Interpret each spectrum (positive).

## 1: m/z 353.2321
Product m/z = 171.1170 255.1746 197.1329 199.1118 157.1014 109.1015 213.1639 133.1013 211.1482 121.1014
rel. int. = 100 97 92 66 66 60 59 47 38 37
ann = [C13H15+] [C18H23O+] - - [C12H13+] [C8H13+] - [C10H13+] - [C9H13+]
Interpretation: C20H33O5+; most likely C20H32O5 as [M+H]+. No structure assigned. Confidence 0.92. Retention 633 s.

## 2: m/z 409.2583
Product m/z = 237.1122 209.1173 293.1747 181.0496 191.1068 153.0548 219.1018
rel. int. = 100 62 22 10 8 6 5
ann = [C13H17O4+] [C12H17O3+] [C17H25O4+] [C9H9O4+] [C12H15O2+] [C8H9O3+] [C13H15O3+]
Interpretation: C23H37O6+; most likely C23H36O6 as [M+H]+. No structure assigned. Confidence 0.85. Retention 630 s.

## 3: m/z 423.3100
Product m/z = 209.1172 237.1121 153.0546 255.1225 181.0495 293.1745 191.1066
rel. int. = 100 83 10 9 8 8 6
ann = [C12H17O3+] [C13H17O4+] [C8H9O3+] [C13H19O5+] [C9H9O4+] - [C12H15O2+]
Interpretation: Composition C25H43O5+; not identified further. Confidence 0.93. Retention 673 s.

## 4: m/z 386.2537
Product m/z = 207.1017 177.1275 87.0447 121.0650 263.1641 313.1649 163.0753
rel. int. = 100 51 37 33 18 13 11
ann = [C12H15O3+] [C12H17O+] [C4H7O2+] [C8H9O+] - [C16H25O6+] [C10H11O2+]
Interpretation: Composition C20H36NO6+; not identified further. Likely class: Benzene and substituted derivatives. Confidence 1.00. Retention 528 s.

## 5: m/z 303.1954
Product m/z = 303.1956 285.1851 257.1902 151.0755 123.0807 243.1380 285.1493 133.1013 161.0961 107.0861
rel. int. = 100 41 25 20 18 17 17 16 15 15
ann = [precursor] [C19H25O2+] [C18H25O+] [C9H11O2+] [C8H11O+] [C16H19O2+] - [C10H13+] [C11H13O+] [C8H11+]
Interpretation: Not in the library, but it fragments like parthenolide (C=C1C(=O)OC2C1CCC(C)=CCCC1(C)OC21) offset by +54.0470 = +C4H6. 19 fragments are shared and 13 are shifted. Likely C19H26O3, observed as [M+H]+. The link is tentative. Retention 585 s.

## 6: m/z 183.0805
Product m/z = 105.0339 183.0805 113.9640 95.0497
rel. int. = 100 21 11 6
ann = [C7H5O+] [precursor] - [C6H7O+]
Interpretation: Composition C13H11O+; not identified further. Likely class: Benzene and substituted derivatives. Confidence 0.98. Retention 575 s.

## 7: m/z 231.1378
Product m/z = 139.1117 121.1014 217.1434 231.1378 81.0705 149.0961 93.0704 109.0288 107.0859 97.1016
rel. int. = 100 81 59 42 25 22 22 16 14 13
ann = [C9H15O+] [C9H13+] - [precursor] [C6H9+] [C10H13O+] [C7H9+] [C6H5O2+] [C8H11+] [C7H13+]
Interpretation: Composition C15H19O2+; not identified further. Confidence 1.00. Retention 587 s.

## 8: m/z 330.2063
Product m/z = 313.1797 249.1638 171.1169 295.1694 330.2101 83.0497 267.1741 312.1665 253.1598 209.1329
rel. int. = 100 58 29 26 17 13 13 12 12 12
ann = [C20H25O3+] [C19H21+] [C13H15+] [C20H23O2+] [precursor] [C5H7O+] - - [C18H21O+] [C16H17+]
Interpretation: C20H28NO3+; most likely C20H24O3 as [M+NH4]+. No structure assigned. Confidence 0.86. Retention 572 s.

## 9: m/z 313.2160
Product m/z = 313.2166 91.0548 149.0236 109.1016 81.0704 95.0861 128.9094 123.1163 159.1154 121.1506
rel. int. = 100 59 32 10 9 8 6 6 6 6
ann = [precursor] [C7H7+] - [C8H13+] [C6H9+] [C7H11+] - [C9H15+] - -
Interpretation: Composition C21H29O2+; not identified further. Confidence 0.92. Retention 684 s.

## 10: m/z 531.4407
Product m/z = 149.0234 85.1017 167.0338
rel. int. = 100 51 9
ann = [C8H5O3+] [C6H13+] [C8H7O4+]
Interpretation: Composition C34H59O4+; not identified further. Likely class: Benzene and substituted derivatives. Confidence 0.94. Retention 722 s.

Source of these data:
Source given for the study: environmental samples
Instrument: Q Exactive
Preparation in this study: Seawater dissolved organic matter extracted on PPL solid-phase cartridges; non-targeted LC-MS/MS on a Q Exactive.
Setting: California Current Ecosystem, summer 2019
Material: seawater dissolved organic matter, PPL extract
Extract: PPL solid-phase extraction
Study: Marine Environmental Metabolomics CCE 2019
